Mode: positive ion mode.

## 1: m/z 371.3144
S, 33-100%: 129.054 [C6H9O3+] 147.063 [C6H11O4+]. M, 8-33%: 101.059 [C5H9O2+] 111.043 [C6H7O2+] 241.177 [C14H25O3+]. W, 0-8%: 113.132 130.057 148.067 259.186 371.312 [C22H43O4+ precursor].
Annotation: Tentative: Di(2-ethylhexyl) adipate (C22H42O4, [M+H]+), CCCCC(CC)COC(=O)CCCCC(=O)OCC(CC)CCCC, or a close isomer. Compound class: Lipids and lipid-like molecules / Fatty Acyls. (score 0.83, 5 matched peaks). tR 8.3 min.

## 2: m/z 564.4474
S, 33-100%: 311.293 [C20H39O2+]. M, 8-33%: 131.068 [C6H11O3+] 227.200 [C14H27O2+] 312.296 564.448 [C30H62NO8+ precursor]. W, 0-8%: 132.077 183.174 310.303 541.374 561.483.
Annotation: Ion C30H62NO8+, likely [M+NH4]+ of C30H58O8; structure open. Class: Carboxylic acids and derivatives. (p = 0.96). tR 8.6 min.
Structure candidates for C30H58O8 [M+NH4]+, most likely first: CCCCCCCCCCCCCCCCCC(=O)OCCOCCOCCOCCOCC(=O)OCC (in silico), p=0.14 | CCCCCCCCCCCCCCCCCC(=O)OCCOCCOCCOCCOCCC(=O)OC, p=0.07 | not listed, p=0.79

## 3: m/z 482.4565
S, 33-100%: 236.236 [C16H30N+] 264.267 [C18H34N+] 464.445 [C30H58NO2+ loss of H2O]. M, 8-33%: 208.204 [C14H26N+] 252.268 [C17H34N+] 265.269 446.433 [C30H56NO+ loss of 2 H2O] 465.446. W, 0-8%: 98.981 135.112.
Annotation: Level 3: Cer 30:1;O2 | C30H59NO3 | [M+H]+. tR 8.8 min.

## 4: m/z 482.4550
S, 33-100%: 264.267 [C18H34N+] 464.447. M, 8-33%: 89.057 208.177 236.239 265.270 282.280 446.442 465.453 480.385.
Annotation: Cer 18:1;O2/12:0, C30H59NO3, [M+H]+; ceramide by its class-specific fragments. Double-bond positions are not determined. tR 8.8 min.

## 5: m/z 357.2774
S, 33-100%: 357.277 [C24H37O2+ precursor]. M, 8-33%: 135.117 [C10H15+] 147.117 [C11H15+] 201.165 261.185 [C17H25O2+ loss of C7H12]. W, 0-8%: 81.068 [C6H9+] 133.101 175.146 [C13H19+] 193.129 207.135 [C13H19O2+].
Annotation: Composition C24H37O2+; not identified further. (p = 0.99). tR 8.9 min.

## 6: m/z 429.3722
S, 33-100%: 165.090 [C10H13O2+] 429.372 [C29H49O2+ precursor]. M, 8-33%: 163.110 [C11H15O+] 191.106 [C12H15O2+]. W, 0-8%: 137.096 [C9H13O+] 177.088 [C11H13O2+] 205.120 [C13H17O2+] 219.138 401.342 411.362 [C29H47O+ loss of H2O].
Annotation: Composition C29H49O2+; not identified further. Class: Prenol lipids. (p = 0.99). tR 9.1 min.

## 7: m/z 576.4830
S, 33-100%: 227.199 [C14H27O2+]. M, 8-33%: 199.169 228.203 576.484 [C32H66NO7+ precursor]. W, 0-8%: 171.137 229.208 255.231 [C16H31O2+] 283.261 [C18H35O2+] 284.267 559.466.
Annotation: Composition C32H66NO7+; not identified further. This ion alone may not settle the call. (p = 0.91). tR 9.2 min.

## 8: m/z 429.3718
S, 33-100%: 165.090 [C10H13O2+] 429.372 [C29H49O2+ precursor]. M, 8-33%: 177.092. W, 0-8%: 139.073 [C8H11O2+] 151.075 [C9H11O2+] 175.109 205.115 219.138 427.353 427.395.
Annotation: Composition C29H49O2+; not identified further. (p = 0.99). tR 9.3 min.

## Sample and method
Source: Homo sapiens
Instrument: maXis
Study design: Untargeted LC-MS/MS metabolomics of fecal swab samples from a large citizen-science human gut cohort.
Clinical group: unhealthy (not otherwise specified)
Extract: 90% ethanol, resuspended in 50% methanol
Material: feces
Data set: AmericanGut3K dataset
